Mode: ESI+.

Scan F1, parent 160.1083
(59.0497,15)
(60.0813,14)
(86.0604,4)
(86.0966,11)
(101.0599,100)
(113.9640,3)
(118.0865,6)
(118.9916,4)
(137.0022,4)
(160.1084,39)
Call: Likely formula C6H13N3O2 ([M+H]+, ion C6H14N3O2+). Likely class: Carboxylic acids and derivatives. Eluted at 25 s.
Possible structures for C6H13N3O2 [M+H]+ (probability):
  47% Guanidinobutyric acid methyl ester, COC(=O)CCCNC(=N)N
  53% other

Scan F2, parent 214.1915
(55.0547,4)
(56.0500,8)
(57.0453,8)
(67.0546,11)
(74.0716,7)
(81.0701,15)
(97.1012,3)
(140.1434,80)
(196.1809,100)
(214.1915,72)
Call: Likely formula C11H23N3O ([M+H]+, ion C11H24N3O+). Eluted at 203 s.

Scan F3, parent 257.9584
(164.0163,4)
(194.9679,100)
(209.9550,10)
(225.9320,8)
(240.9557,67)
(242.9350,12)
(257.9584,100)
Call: Likely formula C9H8BrNOS ([M+H]+, ion C9H9BrNOS+). Eluted at 212 s.
Possible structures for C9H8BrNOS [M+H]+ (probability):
  7% 7-bromo-3-methylsulfinyl-1H-indole, CS(=O)c1c[nH]c2c(Br)cccc12
  4% 5-bromo-3-methylsulfinyl-1H-indole, CS(=O)c1c[nH]c2ccc(Br)cc12
  4% 4-bromo-3-methylsulfinyl-1H-indole, CS(=O)c1c[nH]c2cccc(Br)c12
  3% 6-bromo-3-methylsulfinyl-1H-indole, CS(=O)c1c[nH]c2cc(Br)ccc12
  82% other

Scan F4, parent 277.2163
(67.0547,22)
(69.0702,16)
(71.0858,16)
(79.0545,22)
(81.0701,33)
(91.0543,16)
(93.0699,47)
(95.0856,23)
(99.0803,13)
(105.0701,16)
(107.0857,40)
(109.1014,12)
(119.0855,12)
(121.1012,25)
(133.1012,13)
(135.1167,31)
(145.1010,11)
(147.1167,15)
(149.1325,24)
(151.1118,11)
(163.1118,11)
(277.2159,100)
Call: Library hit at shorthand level: FA 18:3;O | C18H30O3 | [M+H-H2O]+. Only the carbons, unsaturation and extra oxygens of the chain are known. Belongs to fatty acid. Eluted at 264 s.

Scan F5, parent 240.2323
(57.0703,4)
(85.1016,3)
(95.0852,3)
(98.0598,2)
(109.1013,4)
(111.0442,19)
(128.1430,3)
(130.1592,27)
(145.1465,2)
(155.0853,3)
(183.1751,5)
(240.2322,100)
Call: Ion formula C15H30NO+; adduct and structure open. Eluted at 298 s.

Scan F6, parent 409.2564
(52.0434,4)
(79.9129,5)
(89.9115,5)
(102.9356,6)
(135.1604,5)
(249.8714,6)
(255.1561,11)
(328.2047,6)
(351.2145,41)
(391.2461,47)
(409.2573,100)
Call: Ion formula C21H38NaO6+; adduct and structure open. Eluted at 301 s.

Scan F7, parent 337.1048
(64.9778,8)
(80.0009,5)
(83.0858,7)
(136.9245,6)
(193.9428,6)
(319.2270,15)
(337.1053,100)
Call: Unknown. Eluted at 319 s.

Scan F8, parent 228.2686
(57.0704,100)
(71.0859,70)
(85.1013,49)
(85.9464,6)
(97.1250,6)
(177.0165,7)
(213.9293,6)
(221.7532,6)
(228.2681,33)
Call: Ion formula C15H34N+; adduct and structure open. Eluted at 346 s.

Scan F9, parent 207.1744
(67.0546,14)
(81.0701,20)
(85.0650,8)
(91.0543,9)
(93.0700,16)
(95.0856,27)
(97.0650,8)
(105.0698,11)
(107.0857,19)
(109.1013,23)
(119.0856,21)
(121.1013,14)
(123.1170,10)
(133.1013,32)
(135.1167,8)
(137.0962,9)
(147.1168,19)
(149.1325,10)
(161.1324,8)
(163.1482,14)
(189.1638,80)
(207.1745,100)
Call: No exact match. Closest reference: b-Caryophyllene oxide, C=C1CCC2OC2(C)CCC2C1CC2(C)C ([M+H]+ 221.1900), shifted by -14.0157 (-CH2). Formula C14H22O, [M+H]+. Suggests one CH2 fewer (demethylated form or lower homolog). Eluted at 383 s.

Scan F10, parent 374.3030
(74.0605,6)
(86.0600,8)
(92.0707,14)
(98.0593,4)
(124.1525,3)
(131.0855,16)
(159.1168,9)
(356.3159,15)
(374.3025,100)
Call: Ion formula C22H41NNaO2+; adduct and structure open. Another ion of the same compound would help confirm this. Eluted at 420 s.

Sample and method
Source given for the study: environmental samples
Instrument: Q Exactive
Method: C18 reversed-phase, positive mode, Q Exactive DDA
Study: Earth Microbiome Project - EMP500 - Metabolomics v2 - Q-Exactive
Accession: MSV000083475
